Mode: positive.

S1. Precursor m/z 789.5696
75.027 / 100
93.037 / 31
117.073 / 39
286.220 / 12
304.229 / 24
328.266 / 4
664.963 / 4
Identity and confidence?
Not annotated. It comes off at 9.9 min.

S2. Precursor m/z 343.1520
105.034 / 81 (C7H5O+)
163.075 / 100 (C10H11O2+)
164.078 / 5
213.090 / 5 (C14H13O2+)
232.073 / 5
241.085 / 10 (C15H13O3+)
Best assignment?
The ion is C20H23O5+. Likely class: Benzene and substituted derivatives. It comes off at 9.9 min.

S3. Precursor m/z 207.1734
57.071 / 30 (C4H9+)
59.050 / 5 (C3H7O+)
73.065 / 32 (C4H9O+)
79.055 / 5 (C6H7+)
84.960 / 5
85.065 / 15 (C5H9O+)
91.055 / 6 (C7H7+)
105.070 / 12 (C8H9+)
107.085 / 100 (C8H11+)
133.101 / 5 (C10H13+ (loss of C4H10O))
207.174 / 17 (precursor)
Annotation?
The ion is C14H23O+. It comes off at 9.9 min.

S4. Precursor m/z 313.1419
91.054 / 100 (C7H7+)
149.023 / 43 (C8H5O3+)
257.079 / 6
313.142 / 13 (precursor)
Best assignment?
The ion is C19H21O4+. Likely class: Benzene and substituted derivatives. It comes off at 9.9 min.

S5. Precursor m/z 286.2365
57.070 / 26 (C4H9+)
75.026 / 8
85.065 / 16 (C5H9O+)
109.101 / 10 (C8H13+)
135.116 / 15 (C10H15+)
191.179 / 25 (C14H23+ (loss of C2H9NO3))
209.189 / 100 (C14H25O+ (loss of C2H7NO2))
210.192 / 10
255.194 / 7
Identity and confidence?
C16H32NO3+; most likely C16H28O3 as [M+NH4]+. No structure assigned. It comes off at 9.9 min.

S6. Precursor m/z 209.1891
57.071 / 100 (C4H9+)
59.050 / 10 (C3H7O+)
72.915 / 5
80.059 / 6
85.065 / 29 (C5H9O+)
87.102 / 5
89.060 / 5
95.086 / 7 (C7H11+)
103.075 / 5
109.102 / 27 (C8H13+)
135.117 / 20 (C10H15+ (loss of C4H10O))
149.848 / 5
191.179 / 21 (C14H23+ (loss of H2O))
209.190 / 32 (precursor)
Identity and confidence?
The ion is C14H25O+. It comes off at 9.9 min.
Possible structures for C14H24O [M+H]+ (probability): 27% 2,6,10-trimethylundeca-5,9-dien-4-one, CC(C)=CCCC(C)=CC(=O)CC(C)C; 15% 7,11-dimethyldodeca-6,10-dien-5-one, CCCCC(=O)C=C(C)CCC=C(C)C; 9% 3-methyl-1-(2,6,6-trimethylcyclohex-2-en-1-yl)butan-1-one, CC1=CCCC(C)(C)C1C(=O)CC(C)C; 4% 2,2,5,9-tetramethyldeca-4,8-dien-3-one, CC(C)=CCCC(C)=CC(=O)C(C)(C)C; 3% 1-(2,6,6-trimethylcyclohex-2-en-1-yl)pentan-1-one, CCCCC(=O)C1C(C)=CCCC1(C)C; 42% something else

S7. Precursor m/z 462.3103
69.070 / 10
198.127 / 46 (C14H16N+)
210.127 / 15 (C15H16N+)
211.135 / 10 (C15H17N+•)
266.189 / 52 (C19H24N+)
270.123 / 45 (C15H16N3O2+)
278.190 / 13 (C20H24N+)
279.197 / 21
282.123 / 10 (C16H16N3O2+)
334.251 / 22 (C24H32N+)
338.184 / 100
339.188 / 19
406.248 / 69 (C25H32N3O2+ (loss of C4H8))
407.251 / 15
Which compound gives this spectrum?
C29H39N3O2, seen as [M+H]+. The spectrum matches echinulin, C=CC(C)(C)c1[nH]c2c(CC=C(C)C)cc(CC=C(C)C)cc2c1CC1NC(=O)C(C)NC1=O (MSI level 2). It comes off at 10.0 min.

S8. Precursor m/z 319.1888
69.070 / 8 (C5H9+)
75.026 / 10
145.064 / 42 (C10H9O+)
147.080 / 8 (C10H11O+)
149.059 / 100 (C9H9O2+)
175.075 / 63 (C11H11O2+)
177.054 / 45 (C10H9O3+)
189.091 / 13 (C12H13O2+)
217.122 / 37 (C14H17O2+)
227.106 / 8
231.137 / 21
235.132 / 77 (C14H19O3+ (loss of C5H8O))
245.116 / 47 (C15H17O3+ (loss of C4H10O))
263.127 / 48 (C15H19O4+ (loss of C4H8))
What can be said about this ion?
The ion is C19H27O4+. It comes off at 10.0 min.

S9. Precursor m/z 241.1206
59.050 / 12 (C3H7O+)
91.054 / 5 (C7H7+)
103.075 / 24 (C5H11O2+)
106.036 / 4
111.044 / 13 (C6H7O2+)
113.060 / 4 (C6H9O2+)
117.070 / 35 (C9H9+)
129.070 / 12 (C10H9+)
149.060 / 4 (C9H9O2+ (loss of C7H8))
164.078 / 5
209.096 / 7 (C15H13O+ (loss of CH4O))
213.090 / 7
226.098 / 7 (C15H14O2+•)
241.121 / 100 (precursor)
Which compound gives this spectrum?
The ion is C16H17O2+. It comes off at 10.0 min.

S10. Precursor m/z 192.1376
50.933 / 6
59.050 / 78 (C3H7O+)
73.065 / 7 (C4H9O+)
103.948 / 7
105.034 / 8 (C7H5O+ (loss of C5H13N))
119.049 / 77 (C8H7O+ (loss of C4H11N))
151.027 / 30
152.956 / 7
161.060 / 10
163.955 / 11
181.017 / 8
192.138 / 100 (precursor)
What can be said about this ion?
The ion is C12H18NO+. Likely class: Benzene and substituted derivatives. It comes off at 10.1 min.

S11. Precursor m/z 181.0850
55.055 / 7 (C4H7+)
57.070 / 16 (C4H9+)
79.055 / 5 (C6H7+)
89.060 / 70 (C4H9O2+ (loss of C6H4O))
98.961 / 40
105.034 / 15 (C7H5O+ (loss of C3H8O2))
107.049 / 100 (C7H7O+ (loss of C3H6O2))
107.070 / 24
111.968 / 5
116.972 / 44
123.080 / 7 (C8H11O+ (loss of C2H2O2))
135.116 / 5
139.987 / 29
163.132 / 8
Annotation?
C10H13O3+; most likely C10H12O3 as [M+H]+. No structure assigned. It comes off at 10.2 min.
Possible structures for C10H12O3 [M+H]+ (probability): 34% Ethyl (R)-(-)-mandelate, CCOC(=O)C(O)c1ccccc1; 15% 2-Phenyl-1,3-dioxolane-4-methanol, OCC1COC(c2ccccc2)O1; 15% 2-Phenyl-1,3-dioxan-5-ol, OC1COC(c2ccccc2)OC1; 36% something else

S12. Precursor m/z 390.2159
69.070 / 26 (C5H9+)
75.026 / 9
149.023 / 23
237.138 / 7 (C16H17N2+)
253.083 / 9
254.091 / 59 (C14H12N3O2+)
266.091 / 100 (C15H12N3O2+)
267.094 / 10
306.122 / 13 (C18H16N3O2+ (loss of C6H12))
306.160 / 7 (C19H20N3O+ (loss of C5H8O))
321.145 / 26
322.153 / 39
334.153 / 77
335.157 / 13
What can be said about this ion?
C24H28N3O2+; most likely C24H27N3O2 as [M+H]+. No structure assigned. It comes off at 10.3 min.
Possible structures for C24H27N3O2 [M+H]+ (probability): 8% C=CC(C)(C)c1[nH]c2ccc(CC=C(C)C)cc2c1C=c1nc(O)c(=C)[nH]c1=O; 6% C=CC(C)(C)c1[nH]c2c(CC=C(C)C)cccc2c1C=c1nc(O)c(=C)[nH]c1=O; 6% C=CC(C)(C)c1[nH]c2cc(CC=C(C)C)ccc2c1C=c1nc(O)c(=C)nc1O; 80% something else

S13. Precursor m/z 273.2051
69.070 / 32 (C5H9+)
97.065 / 25 (C6H9O+)
115.075 / 100 (C6H11O2+)
116.079 / 5
143.070 / 22 (C7H11O3+)
155.950 / 4
182.848 / 4
190.944 / 4
Best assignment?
C15H29O4+; most likely C15H28O4 as [M+H]+. No structure assigned. Likely class: Fatty Acyls. It comes off at 10.3 min.

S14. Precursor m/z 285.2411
57.034 / 16 (C3H5O+)
57.070 / 47 (C4H9+)
67.055 / 19 (C5H7+)
69.070 / 27 (C5H9+)
71.086 / 35 (C5H11+)
75.027 / 20
81.070 / 33 (C6H9+)
85.102 / 25 (C6H13+)
89.060 / 11
95.086 / 55 (C7H11+)
109.101 / 21 (C8H13+)
123.117 / 16 (C9H15+)
229.217 / 14 (C14H29O2+ (loss of C3H4O))
285.242 / 100 (precursor)
Annotation?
The ion is C17H33O3+. It comes off at 10.3 min.

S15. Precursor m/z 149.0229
59.050 / 6
65.039 / 2 (C5H5+ (loss of C3O3))
73.065 / 11
87.044 / 1
93.034 / 2 (C6H5O+ (loss of C2O2))
105.034 / 2 (C7H5O+ (loss of CO2))
111.044 / 1
121.028 / 15 (C7H5O2+ (loss of CO))
149.023 / 100 (precursor)
Best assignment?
The ion is C8H5O3+. May be an in-source fragment. It comes off at 10.4 min.

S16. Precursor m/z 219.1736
83.049 / 8 (C5H7O+)
107.086 / 13 (C8H11+)
125.096 / 100 (C8H13O+ (loss of C7H10))
161.132 / 20 (C12H17+ (loss of C3H6O))
219.174 / 10 (precursor)
What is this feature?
The ion is C15H23O+. It comes off at 10.6 min.

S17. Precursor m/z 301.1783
69.070 / 8 (C5H9+)
71.050 / 12 (C4H7O+)
161.059 / 4 (C10H9O2+)
175.075 / 52 (C11H11O2+)
185.059 / 5 (C12H9O2+)
187.075 / 9 (C12H11O2+)
191.070 / 7 (C11H11O3+)
227.106 / 16 (C15H15O2+ (loss of C4H10O))
231.137 / 100 (C15H19O2+ (loss of C4H6O))
232.141 / 8
243.137 / 21 (C16H19O2+ (loss of C3H6O))
245.116 / 75 (C15H17O3+ (loss of C4H8))
246.120 / 8
301.179 / 6 (precursor)
What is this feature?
The ion is C19H25O3+. It comes off at 10.7 min.

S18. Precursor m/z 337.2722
55.055 / 24 (C4H7+)
67.055 / 69 (C5H7+)
69.070 / 51 (C5H9+)
81.070 / 100 (C6H9+)
83.086 / 34 (C6H11+)
93.070 / 26 (C7H9+)
95.086 / 93 (C7H11+)
97.101 / 37 (C7H13+)
107.086 / 14 (C8H11+)
109.101 / 58 (C8H13+)
121.101 / 31 (C9H13+)
123.117 / 29 (C9H15+)
135.117 / 13 (C10H15+)
337.272 / 34 (precursor)
What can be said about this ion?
The ion is C21H37O3+. It comes off at 10.7 min.

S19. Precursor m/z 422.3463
57.034 / 22 (C3H5O+)
57.070 / 5 (C4H9+)
69.070 / 7 (C5H9+)
71.086 / 13 (C5H11+)
75.045 / 23 (C3H7O2+)
81.070 / 18 (C6H9+)
83.086 / 15 (C6H11+)
95.086 / 24 (C7H11+)
97.102 / 5 (C7H13+)
109.102 / 12 (C8H13+)
123.117 / 7 (C9H15+)
131.070 / 6 (C6H11O3+)
313.272 / 100 (C19H37O3+)
314.276 / 13
Which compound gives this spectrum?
C22H48NO6+; most likely C22H44O6 as [M+NH4]+. No structure assigned. It comes off at 10.8 min.
Possible structures for C22H44O6 [M+NH4]+ (probability): 42% [3-(2,3-dihydroxypropoxy)-2-hydroxypropyl] hexadecanoate, CCCCCCCCCCCCCCCC(=O)OCC(O)COCC(O)CO; 5% CC(C)CCCCCCCCCCCCC(=O)OCC(O)COCC(O)CO; 5% CCCCCCCCCCCCCCCC(=O)OC(CO)COCC(O)CO (in silico); 4% [2-(2,3-dihydroxypropoxy)-3-hydroxypropyl] hexadecanoate, CCCCCCCCCCCCCCCC(=O)OCC(CO)OCC(O)CO; 44% something else

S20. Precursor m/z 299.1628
69.070 / 8 (C5H9+)
173.059 / 15 (C11H9O2+)
175.038 / 6 (C10H7O3+)
188.046 / 8
189.054 / 15 (C11H9O3+)
197.095 / 15 (C14H13O+)
199.075 / 8 (C13H11O2+)
201.054 / 12 (C12H9O3+ (loss of C7H14))
215.106 / 26 (C14H15O2+ (loss of C5H8O))
225.090 / 45 (C15H13O2+ (loss of C4H10O))
226.093 / 5
243.101 / 100 (C15H15O3+ (loss of C4H8))
244.106 / 17
299.163 / 8 (precursor)
What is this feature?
The ion is C19H23O3+. It comes off at 10.9 min.
Possible structures for C19H22O3 [M+H]+ (probability): 33% Auroglaucin, CC=CC=CC=Cc1c(O)cc(CC=C(C)C)c(O)c1C=O; 4% CCCC=C1OC1=Cc1ccc(CC=C(C)C)c(O)c1C=O; 63% something else

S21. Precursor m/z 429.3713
81.070 / 10 (C6H9+)
95.085 / 7 (C7H11+)
123.117 / 7 (C9H15+)
133.964 / 6
240.211 / 6
319.798 / 7
411.364 / 13 (C29H47O+ (loss of H2O))
429.372 / 100 (precursor)
What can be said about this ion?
The ion is C29H49O2+. It comes off at 11.0 min.

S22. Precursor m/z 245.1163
113.930 / 2
135.044 / 4 (C8H7O2+)
159.080 / 3 (C11H11O+ (loss of C4H6O2))
167.033 / 4
175.038 / 2 (C10H7O3+ (loss of C5H10))
188.046 / 12 (C11H8O3+•)
189.053 / 9
193.919 / 2
199.111 / 11 (C14H15O+ (loss of CH2O2))
209.095 / 2
212.081 / 8
217.122 / 5 (C14H17O2+ (loss of CO))
227.106 / 25 (C15H15O2+ (loss of H2O))
245.116 / 100 (precursor)
Identity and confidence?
The ion is C15H17O3+. It comes off at 11.0 min.

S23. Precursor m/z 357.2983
67.055 / 38 (C5H7+)
69.070 / 61 (C5H9+)
81.070 / 86 (C6H9+)
83.086 / 62 (C6H11+)
95.086 / 100 (C7H11+)
97.101 / 38 (C7H13+)
109.101 / 60 (C8H13+)
121.101 / 86 (C9H13+)
135.116 / 90 (C10H15+)
149.132 / 38 (C11H17+)
247.241 / 48 (C18H31+)
265.252 / 47 (C18H33O+ (loss of C3H8O3))
277.253 / 41 (C19H33O+ (loss of C2H8O3))
339.288 / 43
Annotation?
[M+H]+ of MG 18:1, C21H40O4. It comes off at 11.2 min.

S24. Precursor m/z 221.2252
67.055 / 53 (C5H7+)
69.070 / 7 (C5H9+)
81.070 / 61 (C6H9+)
83.086 / 6 (C6H11+)
87.044 / 7
95.086 / 100 (C7H11+)
97.101 / 5 (C7H13+)
109.101 / 37 (C8H13+)
123.117 / 9 (C9H15+ (loss of C7H14))
149.024 / 6
213.149 / 4
221.227 / 5 (precursor)
Which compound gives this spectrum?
The ion is C16H29+. It comes off at 11.3 min.

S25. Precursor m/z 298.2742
57.071 / 98 (C4H9+)
67.055 / 34 (C5H7+)
69.070 / 38 (C5H9+)
71.086 / 83 (C5H11+)
81.070 / 56 (C6H9+)
83.086 / 41 (C6H11+)
85.102 / 47 (C6H13+)
89.060 / 69
95.086 / 89 (C7H11+)
97.101 / 28 (C7H13+)
103.075 / 61 (C5H11O2+)
109.101 / 40 (C8H13+)
117.091 / 20 (C6H13O2+)
257.247 / 100 (C16H33O2+ (loss of C2H3N))
What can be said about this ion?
The ion is C18H36NO2+. It comes off at 11.3 min.

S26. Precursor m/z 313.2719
57.034 / 17 (C3H5O+)
57.071 / 55 (C4H9+)
67.055 / 28 (C5H7+)
69.070 / 21 (C5H9+)
71.086 / 47 (C5H11+)
81.070 / 44 (C6H9+)
83.086 / 28 (C6H11+)
85.102 / 30 (C6H13+)
95.086 / 63 (C7H11+)
97.101 / 17 (C7H13+)
109.101 / 35 (C8H13+)
123.117 / 14 (C9H15+)
257.247 / 20 (C16H33O2+ (loss of C3H4O))
313.272 / 100 (precursor)
Identity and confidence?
The ion is C19H37O3+. It comes off at 11.3 min.

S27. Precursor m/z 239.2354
55.055 / 8 (C4H7+)
57.071 / 60 (C4H9+)
67.055 / 45 (C5H7+)
69.070 / 20 (C5H9+)
71.086 / 46 (C5H11+)
79.055 / 5 (C6H7+)
81.070 / 66 (C6H9+)
83.086 / 29 (C6H11+)
85.101 / 22 (C6H13+)
95.086 / 100 (C7H11+)
97.101 / 15 (C7H13+)
105.033 / 6
109.101 / 37 (C8H13+)
123.117 / 10 (C9H15+)
What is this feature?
The ion is C16H31O+. It comes off at 11.3 min.

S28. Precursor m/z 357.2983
67.055 / 53 (C5H7+)
69.070 / 54 (C5H9+)
81.070 / 83 (C6H9+)
83.086 / 40 (C6H11+)
95.086 / 100 (C7H11+)
97.101 / 51 (C7H13+)
107.085 / 29 (C8H11+)
109.101 / 46 (C8H13+)
121.101 / 82 (C9H13+)
135.117 / 78 (C10H15+)
149.132 / 36 (C11H17+)
247.242 / 47 (C18H31+)
265.252 / 38 (C18H33O+ (loss of C3H8O3))
339.288 / 34 (C21H39O3+ (loss of H2O))
Identity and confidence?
[M+H]+ of MG 18:1, C21H40O4. It comes off at 11.6 min.

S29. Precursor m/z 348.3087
57.071 / 24
67.055 / 18
69.070 / 13
71.086 / 23 (C5H11+)
81.070 / 39 (C6H9+)
83.086 / 26 (C6H11+)
85.102 / 17 (C6H13+)
95.086 / 57 (C7H11+)
97.101 / 15 (C7H13+)
109.101 / 30 (C8H13+)
123.117 / 16 (C9H15+)
257.247 / 13 (C16H33O2+ (loss of C3H9NO2))
313.272 / 100 (C19H37O3+ (loss of H2O + NH3))
314.276 / 17
What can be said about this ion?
Tentative: MG 16:0 (C19H38O4, [M+NH4]+). Branching and the place of the chain on the backbone are not determined. It comes off at 11.6 min.

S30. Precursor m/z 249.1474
133.065 / 14 (C9H9O+)
137.059 / 22 (C8H9O2+)
147.080 / 8 (C10H11O+)
151.038 / 35 (C8H7O3+ (loss of C7H14))
161.059 / 100 (C10H9O2+ (loss of C5H12O))
161.096 / 12 (C11H13O+ (loss of C4H8O2))
163.075 / 27 (C10H11O2+ (loss of C5H10O))
165.054 / 77 (C9H9O3+ (loss of C6H12))
175.075 / 56 (C11H11O2+ (loss of C4H10O))
179.070 / 7 (C10H11O3+ (loss of C5H10))
189.091 / 16 (C12H13O2+ (loss of C3H8O))
231.138 / 12 (C15H19O2+ (loss of H2O))
249.147 / 41 (precursor)
What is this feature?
The ion is C15H21O3+. It comes off at 11.6 min.

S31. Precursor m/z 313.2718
57.034 / 17 (C3H5O+)
57.071 / 46 (C4H9+)
67.055 / 18 (C5H7+)
69.070 / 14 (C5H9+)
71.086 / 31 (C5H11+)
81.070 / 36 (C6H9+)
83.086 / 20 (C6H11+)
85.102 / 24 (C6H13+)
91.054 / 100 (C7H7+)
95.086 / 46 (C7H11+)
97.101 / 14 (C7H13+)
109.101 / 30 (C8H13+)
149.023 / 49
313.272 / 72 (precursor)
Identity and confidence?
The ion is C19H37O3+. Co-elutes with S29, which gives this ion as a fragment: possibly formed in the source. It comes off at 11.6 min.

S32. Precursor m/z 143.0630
63.891 / 5
69.045 / 52 (C3H5N2+ (loss of C3H6S))
75.026 / 12 (C3H7S+ (loss of C3H4N2))
86.868 / 5
143.063 / 100 (precursor)
Which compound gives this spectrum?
C6H11N2S+; most likely C6H10N2S as [M+H]+. No structure assigned. It comes off at 11.8 min.
Possible structures for C6H10N2S [M+H]+ (probability): 22% 3-imidazol-1-ylpropane-1-thiol, SCCCn1ccnc1; 3% 1-imidazol-1-ylpropane-2-thiol, CC(S)Cn1ccnc1; 75% something else

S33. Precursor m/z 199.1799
57.070 / 6 (C4H9+)
69.070 / 42 (C5H9+)
74.097 / 100 (C4H12N+)
83.086 / 7 (C6H11+)
100.076 / 13 (C5H10NO+ (loss of C6H13N))
111.117 / 21 (C8H15+ (loss of C3H8N2O))
120.075 / 5
124.834 / 5
158.154 / 10 (C9H20NO+ (loss of C2H3N))
199.180 / 32 (precursor)
Identity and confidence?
C11H23N2O+; most likely C11H22N2O as [M+H]+. No structure assigned. It comes off at 11.8 min.
Possible structures for C11H22N2O [M+H]+ (probability): 21% 3-cyclohexyl-1,1-diethylurea, CCN(CC)C(=O)NC1CCCCC1; 79% something else

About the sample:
Listed for the study as a whole: Bacteria, Fungi
Mass spectrometer: Q Exactive Plus
Study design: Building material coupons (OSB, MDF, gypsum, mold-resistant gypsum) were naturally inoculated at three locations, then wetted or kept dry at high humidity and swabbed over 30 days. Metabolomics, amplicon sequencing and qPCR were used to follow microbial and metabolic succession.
Material: building material coupon swab
Setting: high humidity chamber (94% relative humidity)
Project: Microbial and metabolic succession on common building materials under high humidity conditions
Keywords: metabolomics, built environment
